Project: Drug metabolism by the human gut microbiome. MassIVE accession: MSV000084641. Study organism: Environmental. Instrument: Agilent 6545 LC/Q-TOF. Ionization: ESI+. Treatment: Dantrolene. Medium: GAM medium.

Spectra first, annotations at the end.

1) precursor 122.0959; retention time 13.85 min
103.053:6 105.054:14 106.064:100[C7H8N+ loss of CH4] 107.072:15 120.081:23 122.097:6[C8H12N+ (precursor)]
2) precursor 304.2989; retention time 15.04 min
105.069:17[C8H9+] 107.085:20[C8H11+] 120.044:15 126.091:5 126.922:6 131.070:18 134.093:4 159.116:12[C12H15+] 172.978:3 174.052:9 196.962:3 206.099:12 212.236:100[C14H30N+ loss of C7H8] 218.192:4 232.077:21 245.022:3 253.915:7
3) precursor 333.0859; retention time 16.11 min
104.025:100 105.032:13[C7H5O+] 117.057:7 119.087:6 120.020:38 120.086:7 132.045:8[C8H6NO+] 135.046:5 150.018:30[C7H4NO3+] 154.064:32[C11H8N+] 155.074:13 182.060:12[C12H8NO+] 183.066:83 228.078:5[C17H10N+] 230.095:41[C17H12N+] 231.102:5 240.080:12[C18H10N+ loss of CH3NO4] 241.086:12 242.094:7[C18H12N+ loss of CHNO4] 246.093:6 257.081:6 258.092:41[C18H12NO+ loss of CHNO3] 259.098:17 268.074:5 269.088:7 274.083:5[C18H12NO2+ loss of CHNO2] 286.082:18 287.093:15
4) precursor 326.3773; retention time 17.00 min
179.081:2 184.205:18[C12H26N+] 186.221:100[C12H28N+] 326.378:24[C22H48N+ (precursor)]
5) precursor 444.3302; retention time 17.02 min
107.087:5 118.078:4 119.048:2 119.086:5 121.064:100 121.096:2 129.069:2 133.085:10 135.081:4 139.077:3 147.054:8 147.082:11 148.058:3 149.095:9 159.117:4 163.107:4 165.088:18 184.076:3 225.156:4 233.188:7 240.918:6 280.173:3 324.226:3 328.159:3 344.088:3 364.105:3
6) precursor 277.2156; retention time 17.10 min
105.068:100[C8H9+] 106.065:28 107.083:51 109.066:7 109.096:13 115.055:10[C9H7+] 117.073:16 119.086:13[C9H11+] 121.097:10 123.082:4 123.116:11[C9H15+] 128.064:11 129.070:13[C10H9+] 131.084:8[C10H11+] 133.064:20[C9H9O+] 133.104:17 135.042:12[C8H7O2+] 135.090:5 144.094:14 149.021:4 159.118:6 161.131:4 163.111:7[C11H15O+] 179.103:5 191.142:8[C13H19O+ loss of C5H10O] 206.098:7 222.104:16 259.042:3
7) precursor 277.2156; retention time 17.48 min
101.095:7[C6H13O+] 105.069:100[C8H9+] 107.085:48[C8H11+] 108.054:27 109.065:14[C7H9O+] 116.061:3 117.069:35[C9H9+] 118.078:3 119.084:66[C9H11+] 121.065:24[C8H9O+] 121.102:21[C9H13+] 122.072:7 123.079:20[C8H11O+] 124.087:13 131.081:6 133.100:7[C10H13+] 136.091:4 141.062:5 142.079:7 143.085:5[C11H11+] 147.119:18 151.102:4 153.126:7[C10H17O+] 155.087:10 185.092:2 195.063:3 277.219:14
8) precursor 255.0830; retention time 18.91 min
115.056:3 117.056:4 141.066:5 152.062:9 181.062:3 183.028:7 184.034:96 185.041:8[C12H9S+ loss of C4H6O] 189.065:5 211.058:2 212.025:5 213.035:100[C13H9OS+ loss of C3H6] 224.028:4 239.054:13

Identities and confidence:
1 (122.0959): C8H12N+; most likely C8H11N as [M+H]+. No structure assigned.
Structure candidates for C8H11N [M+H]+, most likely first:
2,4,6-Trimethylpyridine, Cc1cc(C)nc(C)c1 0.12
2,4,5-trimethylpyridine, Cc1cc(C)c(C)cn1 0.03
2,3,6-trimethylpyridine, Cc1ccc(C)c(C)n1 0.03
2,3,4-trimethylpyridine, Cc1ccnc(C)c1C 0.03
2,3,5-Trimethylpyridine, Cc1cnc(C)c(C)c1 0.03
none of these 0.76
2 (304.2989): The ion is C21H38N+.
3 (333.0859): C19H13N2O4+; most likely C19H12N2O4 as [M+H]+. No structure assigned.
Structure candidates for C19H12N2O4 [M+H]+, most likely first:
(4-nitrophenyl)-phenoxazin-10-ylmethanone, O=C(c1ccc([N+](=O)[O-])cc1)N1c2ccccc2Oc2ccccc21 0.43
3-[[5-(4-nitrophenyl)furan-2-yl]methylidene]-1H-indol-2-one, O=C1Nc2ccccc2C1=Cc1ccc(-c2ccc([N+](=O)[O-])cc2)o1 0.06
none of these 0.51
4 (326.3773): [M]+ of C22H48N: Didecyl-dimethylammonium, CCCCCCCCCC[N+](C)(C)CCCCCCCCCC, or an isomer much like it. Likely class: Organonitrogen compounds.
Structure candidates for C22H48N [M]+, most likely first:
Didecyl-dimethylammonium, CCCCCCCCCC[N+](C)(C)CCCCCCCCCC 0.95
none of these 0.05
5 (444.3302): Unassigned.
6 (277.2156): The ion is C18H29O2+. Another ion of the same compound would help confirm this.
7 (277.2156): The ion is C18H29O2+.
8 (255.0830): C16H15OS+; most likely C16H14OS as [M+H]+. No structure assigned.
Structure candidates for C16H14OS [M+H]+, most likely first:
2-Isopropylthioxanthone, CC(C)c1ccc2sc3ccccc3c(=O)c2c1 0.39
none of these 0.61
